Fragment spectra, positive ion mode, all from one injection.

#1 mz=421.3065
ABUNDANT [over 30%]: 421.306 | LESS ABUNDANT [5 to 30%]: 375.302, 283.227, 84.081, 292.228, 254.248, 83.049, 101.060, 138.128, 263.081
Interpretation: Best ion formula, uncertain: C24H41N2O4+. Confidence 0.72. It comes off at 10.6 min.
Fragment ions: 421.306: C24H41N2O4+ (precursor) | 375.302: C23H39N2O2+ (CH2O2 lost) | 292.228: C18H30NO2+ | 283.227: C17H31O3+ | 254.248: C16H32NO+ | 138.128: C9H16N+ | 101.060: C5H9O2+ | 84.081: C5H10N+ | 83.049: C5H7O+

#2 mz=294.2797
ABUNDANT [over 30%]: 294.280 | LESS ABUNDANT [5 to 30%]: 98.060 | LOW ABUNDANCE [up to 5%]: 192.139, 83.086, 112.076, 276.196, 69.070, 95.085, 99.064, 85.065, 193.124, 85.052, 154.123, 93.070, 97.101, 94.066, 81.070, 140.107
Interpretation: The ion is C19H36NO+. Confidence 0.99. It comes off at 11.4 min.
Fragment ions: 294.280: C19H36NO+ (precursor) | 154.123: C9H16NO+ | 140.107: C8H14NO+ | 112.076: C6H10NO+ | 98.060: C5H8NO+ | 97.101: C7H13+ | 95.085: C7H11+ | 94.066: C6H8N+ | 93.070: C7H9+ | 85.065: C5H9O+ | 83.086: C6H11+ | 81.070: C6H9+ | 69.070: C5H9+

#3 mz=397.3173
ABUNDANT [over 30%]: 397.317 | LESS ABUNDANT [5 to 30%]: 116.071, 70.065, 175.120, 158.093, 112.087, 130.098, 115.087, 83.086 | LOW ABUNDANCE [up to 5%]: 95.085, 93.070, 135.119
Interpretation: C21H41N4O3+; most likely C21H40N4O3 as [M+H]+. No structure assigned. Likely class: Carboxylic acids and derivatives. Confidence 0.88. It comes off at 11.7 min.
Fragment ions: 397.317: C21H41N4O3+ (precursor) | 175.120: C6H15N4O2+ | 158.093: C6H12N3O2+ | 130.098: C5H12N3O+ | 116.071: C5H10NO2+ | 115.087: C5H11N2O+ | 112.087: C5H10N3+ | 95.085: C7H11+ | 93.070: C7H9+ | 83.086: C6H11+ | 70.065: C4H8N+

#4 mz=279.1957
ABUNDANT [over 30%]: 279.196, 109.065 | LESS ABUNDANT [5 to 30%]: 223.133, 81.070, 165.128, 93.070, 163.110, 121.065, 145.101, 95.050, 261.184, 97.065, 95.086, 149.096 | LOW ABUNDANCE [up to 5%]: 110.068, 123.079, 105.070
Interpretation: The ion is C17H27O3+. Confidence 0.99. It comes off at 11.3 min.
Fragment ions: 279.196: C17H27O3+ (precursor) | 261.184: C17H25O2+ (H2O lost) | 223.133: C13H19O3+ (C4H8 lost) | 165.128: C11H17O+ | 149.096: C10H13O+ | 145.101: C11H13+ | 123.079: C8H11O+ | 121.065: C8H9O+ | 109.065: C7H9O+ | 105.070: C8H9+ | 97.065: C6H9O+ | 95.086: C7H11+ | 95.050: C6H7O+ | 93.070: C7H9+ | 81.070: C6H9+

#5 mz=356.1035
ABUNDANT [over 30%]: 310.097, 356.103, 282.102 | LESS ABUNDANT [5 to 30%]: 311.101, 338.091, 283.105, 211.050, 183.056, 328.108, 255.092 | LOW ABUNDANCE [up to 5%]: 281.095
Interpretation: C21H14N3O3+; most likely C21H13N3O3 as [M+H]+. No structure assigned. Confidence 0.99. It comes off at 11.4 min.
Fragment ions: 356.103: C21H14N3O3+ (precursor) | 338.091: C21H12N3O2+ (H2O lost) | 328.108: C20H14N3O2+ (CO lost) | 310.097: C20H12N3O+ (CH2O2 lost) | 282.102: C19H12N3+ (C2H2O3 lost) | 255.092: C18H11N2+ | 211.050: C12H7N2O2+ | 183.056: C11H7N2O+
Candidates for C21H13N3O3 [M+H]+, with the chance of each: Pityriacitrin B, O=C(O)c1cc2c([nH]c3ccccc32)c(C(=O)c2c[nH]c3ccccc23)n1 (43%) | O=C(O)c1cc2c([nH]c3ccccc32)c(=O)c(-c2c[nH]c3ccccc23)n1 (10%) | none of these (47%)

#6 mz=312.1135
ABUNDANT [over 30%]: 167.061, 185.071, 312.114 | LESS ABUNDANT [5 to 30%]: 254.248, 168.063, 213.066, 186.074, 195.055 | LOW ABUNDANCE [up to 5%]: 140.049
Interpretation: C20H14N3O+; most likely C20H13N3O as [M+H]+. No structure assigned. Confidence 0.99. It comes off at 11.1 min.
Fragment ions: 312.114: C20H14N3O+ (precursor) | 195.055: C12H7N2O+ | 185.071: C11H9N2O+ | 167.061: C11H7N2+ | 140.049: C10H6N+
Candidates for C20H13N3O [M+H]+, with the chance of each: (1H-Indol-3-yl)(9H-pyrido[3,4-b]indol-1-yl)methanone, O=C(c1c[nH]c2ccccc12)c1nccc2c1[nH]c1ccccc12 (50%) | Marinoquinoline F, O=C(c1c[nH]c2ccccc12)c1nc2ccccc2c2cc[nH]c12 (12%) | none of these (38%)

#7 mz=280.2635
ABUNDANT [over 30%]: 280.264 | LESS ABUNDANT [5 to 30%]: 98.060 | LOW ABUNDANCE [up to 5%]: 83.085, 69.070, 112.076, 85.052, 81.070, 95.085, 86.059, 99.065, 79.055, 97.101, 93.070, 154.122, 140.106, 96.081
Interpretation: The ion is C18H34NO+. Confidence 0.99. It comes off at 10.9 min.
Fragment ions: 280.264: C18H34NO+ (precursor) | 154.122: C9H16NO+ | 140.106: C8H14NO+ | 112.076: C6H10NO+ | 98.060: C5H8NO+ | 97.101: C7H13+ | 96.081: C6H10N+ | 95.085: C7H11+ | 93.070: C7H9+ | 86.059: C4H8NO+ | 83.085: C6H11+ | 81.070: C6H9+ | 79.055: C6H7+ | 69.070: C5H9+
Candidates for C18H33NO [M+H]+, with the chance of each: CCCCCCC=CCCCCCCCC1=NCCO1 (in silico) (15%) | none of these (85%)

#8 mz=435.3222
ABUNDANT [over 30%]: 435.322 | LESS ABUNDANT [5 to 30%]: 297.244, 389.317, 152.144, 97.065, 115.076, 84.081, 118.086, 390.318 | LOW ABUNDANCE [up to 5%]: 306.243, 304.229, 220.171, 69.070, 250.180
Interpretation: Best ion formula, uncertain: C25H43N2O4+. Confidence 0.62. It comes off at 11.0 min.
Fragment ions: 435.322: C25H43N2O4+ (precursor) | 389.317: C24H41N2O2+ (CH2O2 lost) | 306.243: C19H32NO2+ | 304.229: C19H30NO2+ | 297.244: C18H33O3+ | 250.180: C15H24NO2+ | 220.171: C14H22NO+ | 152.144: C10H18N+ | 118.086: C5H12NO2+ | 115.076: C6H11O2+ | 97.065: C6H9O+ | 84.081: C5H10N+ | 69.070: C5H9+

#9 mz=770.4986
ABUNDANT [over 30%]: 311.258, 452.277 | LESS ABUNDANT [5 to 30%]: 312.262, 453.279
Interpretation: Unassigned. It comes off at 11.6 min.

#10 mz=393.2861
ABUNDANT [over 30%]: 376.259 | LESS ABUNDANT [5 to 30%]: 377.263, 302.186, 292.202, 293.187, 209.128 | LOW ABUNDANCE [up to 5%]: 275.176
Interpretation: The ion is C21H37N4O3+. Likely class: Benzene and substituted derivatives. Confidence 0.97. It comes off at 10.5 min.
Fragment ions: 376.259: C21H34N3O3+ (NH3 lost) | 302.186: C19H26O3+• | 293.187: C16H25N2O3+ | 292.202: C16H26N3O2+ | 275.176: C16H23N2O2+ | 209.128: C11H17N2O2+

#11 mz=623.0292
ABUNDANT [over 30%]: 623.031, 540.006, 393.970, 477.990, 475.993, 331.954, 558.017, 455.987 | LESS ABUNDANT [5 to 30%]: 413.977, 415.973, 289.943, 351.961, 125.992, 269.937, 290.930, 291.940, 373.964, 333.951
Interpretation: Unknown. It comes off at 9.5 min.

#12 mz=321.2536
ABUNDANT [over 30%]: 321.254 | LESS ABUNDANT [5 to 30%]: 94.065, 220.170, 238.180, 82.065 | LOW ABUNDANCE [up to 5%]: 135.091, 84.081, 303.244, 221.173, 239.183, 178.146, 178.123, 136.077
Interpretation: Best ion formula, uncertain: C19H33N2O2+. Confidence 0.82. It comes off at 10.0 min.
Fragment ions: 321.254: C19H33N2O2+ (precursor) | 303.244: C19H31N2O+ (H2O lost) | 238.180: C14H24NO2+ (C5H9N lost) | 220.170: C14H22NO+ | 178.146: C11H18N2+• | 178.123: C11H16NO+ | 136.077: C8H10NO+ | 135.091: C8H11N2+ | 94.065: C6H8N+ | 84.081: C5H10N+ | 82.065: C5H8N+

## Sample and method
Species: Pseudoalteromonas
Mass spectrometer: impact II
Study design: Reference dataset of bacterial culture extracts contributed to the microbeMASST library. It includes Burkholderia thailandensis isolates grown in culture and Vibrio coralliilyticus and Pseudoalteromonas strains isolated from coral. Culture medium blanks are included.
Material: bacterial culture from coral isolate
Extract: dried (lyophilized) material
